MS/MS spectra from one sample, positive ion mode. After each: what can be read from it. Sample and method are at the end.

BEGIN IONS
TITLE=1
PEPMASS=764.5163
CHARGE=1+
184.073 100 C5H15NO4P+
625.512 19
186.078 18
341.302 17 C21H41O3+
623.502 15 C41H67O4+ (loss of C2H8NO4P)
185.076 14
339.290 11 C21H39O3+
146.990 10
624.501 9
760.563 9
626.525 8
164.004 8
762.586 8
120.964 8
578.515 7 C36H68NO4+ (loss of C7H7O4P)
627.529 7
705.467 7
385.268 6
END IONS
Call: Ion formula probably C43H75NO8P+. RT = 13.4 min

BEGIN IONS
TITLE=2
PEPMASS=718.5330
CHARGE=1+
577.515 100 C37H69O4+ (loss of C2H8NO4P)
184.074 77
578.521 69 C33H73NO4P+ (loss of C6H4O4)
575.507 46 C37H67O4+ (loss of C2H10NO4P)
576.503 31
313.275 16
340.285 16 C20H38NO3+
121.099 14
144.075 14
109.104 13
107.080 12
279.247 12
280.253 12
502.466 12
155.003 12
283.286 12
263.234 11 C18H31O+
247.249 11
END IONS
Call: Composition C39H77NO8P+; not identified further. Class: Glycerophospholipids. RT = 13.5 min

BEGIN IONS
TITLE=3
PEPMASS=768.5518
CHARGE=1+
627.531 100 C41H71O4+ (loss of C2H8NO4P)
184.072 43 C5H15NO4P+
628.531 37 C40H70NO4+ (loss of C3H9O4P)
341.307 23
629.544 19
342.304 16
625.519 13
203.176 13
630.546 10 C40H72NO4+ (loss of C3H7O4P)
164.007 9
269.219 8
626.516 8 C40H68NO4+ (loss of C3H11O4P)
267.274 8
766.557 7
195.002 7
185.075 7
446.292 7
91.057 7
END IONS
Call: Composition C43H79NO8P+; not identified further. Class: Glycerophospholipids. RT = 13.5 min

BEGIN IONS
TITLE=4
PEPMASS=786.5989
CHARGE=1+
184.073 100 C5H15NO4P+
605.545 13
185.076 11
786.597 8 precursor
603.531 8 C39H71O4+ (loss of C5H14NO4P)
604.540 6
578.520 4
649.513 3
784.585 3
95.082 3
146.979 3
195.003 2
126.007 2
208.000 2
502.310 2
125.001 2
341.304 2
END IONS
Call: Composition C44H85NO8P+; not identified further. Class: Glycerophospholipids. RT = 13.7 min

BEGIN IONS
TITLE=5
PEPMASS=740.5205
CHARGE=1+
603.536 100 C39H71O4+ (loss of C2H4NO4P)
184.073 59 C5H15NO4P+
601.509 19
599.510 19
600.506 16 C35H71NO4P+ (loss of C6H4O4)
339.292 15
575.489 15
602.537 14
147.115 12 C11H15+
577.554 11 C38H73O3+ (loss of C3H2NO5P)
738.509 10
105.071 10
443.260 10
578.709 10
307.017 10
141.126 9 C9H17O+
161.136 9
263.239 9
END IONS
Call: Composition C41H75NO8P+; not identified further. Class: Glycerophospholipids. RT = 13.7 min

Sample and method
Source: Homo sapiens
Mass spectrometer: maXis
Preparation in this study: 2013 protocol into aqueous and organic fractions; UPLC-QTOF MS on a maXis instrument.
Sample: material: gastrointestinal mucosal biopsy or stool; method: aqueous extract, maXis
Study: Human dataset
Keywords: Human, Gastrointestinal tract
